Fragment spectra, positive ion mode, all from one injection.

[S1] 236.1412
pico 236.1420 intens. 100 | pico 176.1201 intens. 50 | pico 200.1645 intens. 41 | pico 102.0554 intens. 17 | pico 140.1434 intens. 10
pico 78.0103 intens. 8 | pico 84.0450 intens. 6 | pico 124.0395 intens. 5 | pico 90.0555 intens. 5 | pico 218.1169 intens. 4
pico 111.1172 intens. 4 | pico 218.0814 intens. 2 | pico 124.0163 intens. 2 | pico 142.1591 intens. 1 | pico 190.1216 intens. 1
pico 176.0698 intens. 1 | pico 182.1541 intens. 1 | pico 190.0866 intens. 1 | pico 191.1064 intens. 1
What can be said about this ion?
C11H23ClNO2+; most likely C11H22ClNO2 as [M+H]+. No structure assigned. Class: Carboxylic acids and derivatives. Retention time: 320 s.
Peaks:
- 236.1420 C11H23ClNO2+ precursor
- 200.1645 C11H22NO2+ (loss of HCl)
- 176.1201 C9H19ClN+ (loss of C2H4O2)
- 140.1434 C9H18N+ (loss of C2H5ClO2)
- 111.1172 C8H15+ (loss of C3H8ClNO2)
- 102.0554 C4H8NO2+ (loss of C7H15Cl)
- 90.0555 C3H8NO2+ (loss of C8H15Cl)
- 84.0450 C4H6NO+ (loss of C7H17ClO)
- 78.0103 C2H5ClN+ (loss of C9H18O2)

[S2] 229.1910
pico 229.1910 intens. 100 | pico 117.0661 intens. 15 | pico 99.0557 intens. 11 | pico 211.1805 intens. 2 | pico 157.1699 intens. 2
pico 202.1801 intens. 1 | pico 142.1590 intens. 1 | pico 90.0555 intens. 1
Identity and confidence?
C12H25N2O2+; most likely C12H24N2O2 as [M+H]+. No structure assigned. Retention time: 335 s.
Peaks:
- 229.1910 C12H25N2O2+ precursor
- 211.1805 C12H23N2O+ (loss of H2O)
- 202.1801 C11H24NO2+ (loss of HCN)
- 157.1699 C9H21N2+ (loss of C3H4O2)
- 142.1590 C9H20N+ (loss of C3H5NO2)
- 117.0661 C4H9N2O2+ (loss of C8H16)
- 99.0557 C4H7N2O+ (loss of C8H18O)

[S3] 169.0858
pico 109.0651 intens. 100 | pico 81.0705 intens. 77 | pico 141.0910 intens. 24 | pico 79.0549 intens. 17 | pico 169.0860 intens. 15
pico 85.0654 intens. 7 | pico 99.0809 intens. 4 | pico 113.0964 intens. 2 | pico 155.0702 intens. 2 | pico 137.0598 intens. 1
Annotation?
The ion is C9H13O3+. Retention time: 343 s.
Peaks:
- 169.0860 C9H13O3+ precursor
- 141.0910 C8H13O2+ (loss of CO)
- 109.0651 C7H9O+ (loss of C2H4O2)
- 85.0654 C5H9O+ (loss of C4H4O2)
- 81.0705 C6H9+ (loss of C3H4O3)
- 79.0549 C6H7+ (loss of C3H6O3)

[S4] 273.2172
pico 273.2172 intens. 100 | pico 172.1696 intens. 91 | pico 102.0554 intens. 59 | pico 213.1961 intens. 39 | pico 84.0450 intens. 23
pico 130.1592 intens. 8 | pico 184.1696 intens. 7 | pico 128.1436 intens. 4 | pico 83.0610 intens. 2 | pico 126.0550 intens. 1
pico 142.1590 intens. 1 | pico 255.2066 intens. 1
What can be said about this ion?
C14H29N2O3+; most likely C14H28N2O3 as [M+H]+. No structure assigned. Class: Carboxylic acids and derivatives. Retention time: 360 s.
Candidates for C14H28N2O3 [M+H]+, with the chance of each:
- CCCCCCCCNC(=O)CCNCCC(=O)O (in silico) 17%
- other 83%
Peaks:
- 273.2172 C14H29N2O3+ precursor
- 213.1961 C12H25N2O+ (loss of C2H4O2)
- 184.1696 C11H22NO+ (loss of C3H7NO2)
- 172.1696 C10H22NO+ (loss of C4H7NO2)
- 130.1592 C8H20N+ (loss of C6H9NO3)
- 102.0554 C4H8NO2+ (loss of C10H21NO)
- 84.0450 C4H6NO+ (loss of C10H23NO2)

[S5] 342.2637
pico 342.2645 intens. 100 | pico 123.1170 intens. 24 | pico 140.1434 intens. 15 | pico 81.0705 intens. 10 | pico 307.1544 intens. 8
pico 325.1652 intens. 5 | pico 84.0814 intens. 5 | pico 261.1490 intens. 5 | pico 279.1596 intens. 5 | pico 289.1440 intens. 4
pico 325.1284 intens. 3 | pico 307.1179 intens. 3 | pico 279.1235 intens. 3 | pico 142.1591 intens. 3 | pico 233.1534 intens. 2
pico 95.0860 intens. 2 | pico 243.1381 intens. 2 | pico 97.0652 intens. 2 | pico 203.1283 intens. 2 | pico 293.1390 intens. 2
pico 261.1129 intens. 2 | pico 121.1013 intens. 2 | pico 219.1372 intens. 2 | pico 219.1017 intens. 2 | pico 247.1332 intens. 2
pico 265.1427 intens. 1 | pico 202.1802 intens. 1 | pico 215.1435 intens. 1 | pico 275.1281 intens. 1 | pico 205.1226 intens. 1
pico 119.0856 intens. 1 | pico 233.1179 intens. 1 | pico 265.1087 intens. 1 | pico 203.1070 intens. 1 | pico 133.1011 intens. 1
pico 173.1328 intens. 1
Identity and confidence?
The ion is C19H36NO4+. Class: Fatty Acyls. Retention time: 380 s.
Peaks:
- 342.2645 C19H36NO4+ precursor
- 203.1283 C10H19O4+ (loss of C9H17N)
- 202.1802 C11H24NO2+ (loss of C8H12O2)
- 173.1328 C13H17+ (loss of C6H19NO4)
- 142.1591 C9H20N+
- 140.1434 C9H18N+
- 133.1011 C10H13+
- 123.1170 C9H15+
- 121.1013 C9H13+
- 119.0856 C9H11+
- 97.0652 C6H9O+
- 95.0860 C7H11+
- 84.0814 C5H10N+
- 81.0705 C6H9+

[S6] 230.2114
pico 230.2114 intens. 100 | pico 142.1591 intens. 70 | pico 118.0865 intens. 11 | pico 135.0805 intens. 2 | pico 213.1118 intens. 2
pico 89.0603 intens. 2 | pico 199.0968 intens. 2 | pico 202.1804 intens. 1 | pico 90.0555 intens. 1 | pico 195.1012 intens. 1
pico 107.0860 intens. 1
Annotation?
C13H28NO2+; most likely C13H27NO2 as [M+H]+. No structure assigned. Retention time: 385 s.
Peaks:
- 230.2114 C13H28NO2+ precursor
- 142.1591 C9H20N+ (loss of C4H8O2)
- 118.0865 C5H12NO2+ (loss of C8H16)

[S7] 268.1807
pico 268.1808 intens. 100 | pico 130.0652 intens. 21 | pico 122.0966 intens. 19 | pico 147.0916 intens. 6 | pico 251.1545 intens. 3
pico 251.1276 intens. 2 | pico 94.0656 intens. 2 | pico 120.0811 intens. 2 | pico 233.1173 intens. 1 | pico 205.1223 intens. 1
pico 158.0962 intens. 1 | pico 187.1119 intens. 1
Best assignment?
C17H22N3+; most likely C17H21N3 as [M+H]+. No structure assigned. Class: Benzene and substituted derivatives. Retention time: 396 s.
Peaks:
- 268.1808 C17H22N3+ precursor
- 251.1545 C17H19N2+ (loss of NH3)
- 147.0916 C9H11N2+ (loss of C8H11N)
- 130.0652 C9H8N+ (loss of C8H14N2)
- 122.0966 C8H12N+ (loss of C9H10N2)
- 120.0811 C8H10N+ (loss of C9H12N2)
- 94.0656 C6H8N+ (loss of C11H14N2)

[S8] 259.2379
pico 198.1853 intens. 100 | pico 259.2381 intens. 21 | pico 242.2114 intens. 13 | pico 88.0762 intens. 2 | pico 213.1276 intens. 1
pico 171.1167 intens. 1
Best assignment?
C14H31N2O2+; most likely C14H30N2O2 as [M+H]+. No structure assigned. Retention time: 414 s.
Candidates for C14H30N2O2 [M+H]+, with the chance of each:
- N-[2-(2-hydroxyethylamino)ethyl]decanamide, CCCCCCCCCC(=O)NCCNCCO 15%
- other 85%
Peaks:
- 259.2381 C14H31N2O2+ precursor
- 242.2114 C14H28NO2+ (loss of NH3)
- 198.1853 C12H24NO+ (loss of C2H7NO)

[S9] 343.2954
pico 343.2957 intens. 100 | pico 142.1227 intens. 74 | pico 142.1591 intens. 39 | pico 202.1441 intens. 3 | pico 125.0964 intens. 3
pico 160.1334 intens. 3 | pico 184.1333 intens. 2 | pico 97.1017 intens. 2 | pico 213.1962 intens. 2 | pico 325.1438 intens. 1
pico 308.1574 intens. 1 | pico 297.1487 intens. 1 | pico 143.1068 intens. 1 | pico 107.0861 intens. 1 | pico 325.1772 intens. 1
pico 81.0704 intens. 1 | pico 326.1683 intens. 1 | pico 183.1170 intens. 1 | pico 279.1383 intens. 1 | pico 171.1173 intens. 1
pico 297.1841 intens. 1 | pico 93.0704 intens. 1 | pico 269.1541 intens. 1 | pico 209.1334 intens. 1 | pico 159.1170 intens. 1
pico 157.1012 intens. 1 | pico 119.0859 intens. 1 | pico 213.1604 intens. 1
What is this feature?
The ion is C19H39N2O3+. Retention time: 430 s.
Peaks:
- 343.2957 C19H39N2O3+ precursor
- 202.1441 C10H20NO3+ (loss of C9H19N)
- 142.1591 C9H20N+
- 142.1227 C8H16NO+

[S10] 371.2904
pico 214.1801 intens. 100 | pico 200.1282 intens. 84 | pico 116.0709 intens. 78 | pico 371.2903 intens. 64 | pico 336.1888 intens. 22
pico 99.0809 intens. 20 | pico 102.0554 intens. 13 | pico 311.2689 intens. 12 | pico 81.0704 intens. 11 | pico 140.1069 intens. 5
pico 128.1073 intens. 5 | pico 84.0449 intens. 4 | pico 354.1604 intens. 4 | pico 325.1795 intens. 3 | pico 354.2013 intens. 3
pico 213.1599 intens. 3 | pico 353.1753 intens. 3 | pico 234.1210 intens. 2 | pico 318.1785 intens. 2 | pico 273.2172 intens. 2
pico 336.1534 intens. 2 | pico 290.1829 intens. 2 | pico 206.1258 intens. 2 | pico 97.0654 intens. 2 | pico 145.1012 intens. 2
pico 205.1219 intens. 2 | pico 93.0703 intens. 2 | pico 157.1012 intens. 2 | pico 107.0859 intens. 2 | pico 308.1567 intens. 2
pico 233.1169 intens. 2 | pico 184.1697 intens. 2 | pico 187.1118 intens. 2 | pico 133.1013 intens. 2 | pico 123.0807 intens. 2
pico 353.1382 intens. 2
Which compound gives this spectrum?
C20H39N2O4+; most likely C20H38N2O4 as [M+H]+. No structure assigned. Retention time: 441 s.
Peaks:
- 371.2903 C20H39N2O4+ precursor
- 214.1801 C12H24NO2+ (loss of C8H15NO2)
- 200.1282 C10H18NO3+ (loss of C10H21NO)
- 140.1069 C8H14NO+
- 128.1073 C7H14NO+
- 116.0709 C5H10NO2+
- 102.0554 C4H8NO2+
- 99.0809 C6H11O+
- 84.0449 C4H6NO+
- 81.0704 C6H9+

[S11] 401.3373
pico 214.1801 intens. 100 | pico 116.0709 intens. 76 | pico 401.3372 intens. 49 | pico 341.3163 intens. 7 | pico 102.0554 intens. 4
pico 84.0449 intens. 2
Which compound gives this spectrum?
C22H45N2O4+; most likely C22H44N2O4 as [M+H]+. No structure assigned. Retention time: 469 s.
Peaks:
- 401.3372 C22H45N2O4+ precursor
- 341.3163 C20H41N2O2+ (loss of C2H4O2)
- 214.1801 C12H24NO2+ (loss of C10H21NO2)
- 116.0709 C5H10NO2+

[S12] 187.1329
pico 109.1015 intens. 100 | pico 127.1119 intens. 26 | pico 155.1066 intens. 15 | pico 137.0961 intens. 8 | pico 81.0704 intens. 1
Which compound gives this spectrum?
C10H19O3+; most likely C10H18O3 as [M+H]+. No structure assigned. Retention time: 475 s.
Peaks:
- 155.1066 C9H15O2+ (loss of CH4O)
- 137.0961 C9H13O+ (loss of CH6O2)
- 127.1119 C8H15O+ (loss of C2H4O2)
- 109.1015 C8H13+ (loss of C2H6O3)

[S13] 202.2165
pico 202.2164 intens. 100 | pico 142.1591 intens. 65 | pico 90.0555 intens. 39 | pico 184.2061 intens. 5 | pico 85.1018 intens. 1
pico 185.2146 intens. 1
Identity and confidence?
C12H28NO+; most likely C12H27NO as [M+H]+. No structure assigned. Retention time: 480 s.
Peaks:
- 202.2164 C12H28NO+ precursor
- 184.2061 C12H26N+ (loss of H2O)
- 142.1591 C9H20N+ (loss of C3H8O)

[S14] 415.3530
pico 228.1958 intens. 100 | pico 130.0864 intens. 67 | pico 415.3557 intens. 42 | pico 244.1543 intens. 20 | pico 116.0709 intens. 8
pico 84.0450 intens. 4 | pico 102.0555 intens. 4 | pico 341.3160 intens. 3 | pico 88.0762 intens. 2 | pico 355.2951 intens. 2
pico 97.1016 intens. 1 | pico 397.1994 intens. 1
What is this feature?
Tentative composition C23H47N2O4+. Retention time: 487 s.
Peaks:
- 415.3557 C23H47N2O4+ precursor
- 244.1543 C12H22NO4+ (loss of C11H25N)
- 228.1958 C13H26NO2+ (loss of C10H21NO2)
- 130.0864 C6H12NO2+
- 116.0709 C5H10NO2+

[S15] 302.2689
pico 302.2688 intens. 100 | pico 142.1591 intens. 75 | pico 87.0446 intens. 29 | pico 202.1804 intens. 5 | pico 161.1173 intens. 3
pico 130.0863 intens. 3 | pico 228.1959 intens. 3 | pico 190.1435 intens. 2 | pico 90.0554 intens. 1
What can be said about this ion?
Tentative composition C17H36NO3+. Class: Carboxylic acids and derivatives. Retention time: 489 s.
Peaks:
- 302.2688 C17H36NO3+ precursor
- 202.1804 C11H24NO2+ (loss of C6H12O)
- 161.1173 C8H17O3+ (loss of C9H19N)
- 142.1591 C9H20N+ (loss of C8H16O3)
- 87.0446 C4H7O2+

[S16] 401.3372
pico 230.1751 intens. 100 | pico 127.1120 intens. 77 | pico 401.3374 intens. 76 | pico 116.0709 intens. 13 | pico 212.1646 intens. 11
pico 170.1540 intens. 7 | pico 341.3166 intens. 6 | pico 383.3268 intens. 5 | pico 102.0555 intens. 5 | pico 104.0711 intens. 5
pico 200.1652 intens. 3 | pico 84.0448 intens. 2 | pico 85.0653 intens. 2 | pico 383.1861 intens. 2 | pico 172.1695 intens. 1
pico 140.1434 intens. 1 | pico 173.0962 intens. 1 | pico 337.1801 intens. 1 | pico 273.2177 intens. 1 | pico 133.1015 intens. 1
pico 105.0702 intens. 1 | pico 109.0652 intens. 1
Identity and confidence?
Tentative composition C22H45N2O4+. Retention time: 499 s.
Peaks:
- 401.3374 C22H45N2O4+ precursor
- 383.3268 C22H43N2O3+ (loss of H2O)
- 341.3166 C20H41N2O2+ (loss of C2H4O2)
- 230.1751 C12H24NO3+ (loss of C10H21NO)
- 212.1646 C12H22NO2+ (loss of C10H23NO2)
- 170.1540 C10H20NO+
- 127.1120 C8H15O+
- 116.0709 C5H10NO2+
- 104.0711 C4H10NO2+
- 102.0555 C4H8NO2+

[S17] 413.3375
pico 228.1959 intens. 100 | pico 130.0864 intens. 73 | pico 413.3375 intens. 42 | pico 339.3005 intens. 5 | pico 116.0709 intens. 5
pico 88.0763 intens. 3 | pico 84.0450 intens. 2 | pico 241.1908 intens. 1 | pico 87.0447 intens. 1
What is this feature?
Tentative composition C23H45N2O4+. Retention time: 500 s.
Peaks:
- 413.3375 C23H45N2O4+ precursor
- 228.1959 C13H26NO2+ (loss of C10H19NO2)
- 130.0864 C6H12NO2+
- 116.0709 C5H10NO2+

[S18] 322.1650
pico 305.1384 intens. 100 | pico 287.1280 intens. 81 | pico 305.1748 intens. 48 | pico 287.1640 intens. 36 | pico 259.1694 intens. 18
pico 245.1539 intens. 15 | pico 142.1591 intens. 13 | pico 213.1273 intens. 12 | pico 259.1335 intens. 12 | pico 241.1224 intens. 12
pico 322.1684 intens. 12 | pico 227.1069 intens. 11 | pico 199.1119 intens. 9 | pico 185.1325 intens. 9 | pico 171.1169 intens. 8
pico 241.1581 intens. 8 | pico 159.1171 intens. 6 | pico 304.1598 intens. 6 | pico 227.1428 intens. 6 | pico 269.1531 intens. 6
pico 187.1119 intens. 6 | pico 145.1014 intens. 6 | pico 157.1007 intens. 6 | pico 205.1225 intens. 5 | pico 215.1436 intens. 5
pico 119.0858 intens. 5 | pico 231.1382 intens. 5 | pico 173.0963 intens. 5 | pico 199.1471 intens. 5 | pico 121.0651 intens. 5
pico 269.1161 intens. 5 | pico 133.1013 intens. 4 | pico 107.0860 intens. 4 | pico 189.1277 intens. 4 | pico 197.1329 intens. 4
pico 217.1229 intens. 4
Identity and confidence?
C17H24NO5+; most likely C17H20O5 as [M+NH4]+. No structure assigned. Retention time: 501 s.
Peaks:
- 322.1684 C17H24NO5+ precursor
- 305.1384 C17H21O5+ (loss of NH3)
- 287.1280 C17H19O4+ (loss of H2O + NH3)
- 259.1335 C16H19O3+ (loss of CH5NO2)
- 245.1539 C16H21O2+ (loss of CH3NO3)
- 241.1224 C16H17O2+ (loss of CH7NO3)
- 231.1382 C15H19O2+ (loss of C2H5NO3)
- 227.1069 C15H15O2+ (loss of C2H9NO3)
- 215.1436 C15H19O+ (loss of C2H5NO4)
- 213.1273 C15H17O+ (loss of C2H7NO4)
- 205.1225 C13H17O2+ (loss of C4H7NO3)
- 199.1119 C14H15O+ (loss of C3H9NO4)
- 197.1329 C15H17+ (loss of C2H7NO5)
- 189.1277 C13H17O+ (loss of C4H7NO4)
- 187.1119 C13H15O+ (loss of C4H9NO4)
- 185.1325 C14H17+ (loss of C3H7NO5)
- 173.0963 C12H13O+ (loss of C5H11NO4)
- 171.1169 C13H15+ (loss of C4H9NO5)
- 159.1171 C12H15+ (loss of C5H9NO5)
- 145.1014 C11H13+ (loss of C6H11NO5)
- 133.1013 C10H13+ (loss of C7H11NO5)
- 121.0651 C8H9O+
- 119.0858 C9H11+
- 107.0860 C8H11+

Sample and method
Source given for the study: environmental samples
Acquired on: Q Exactive
Preparation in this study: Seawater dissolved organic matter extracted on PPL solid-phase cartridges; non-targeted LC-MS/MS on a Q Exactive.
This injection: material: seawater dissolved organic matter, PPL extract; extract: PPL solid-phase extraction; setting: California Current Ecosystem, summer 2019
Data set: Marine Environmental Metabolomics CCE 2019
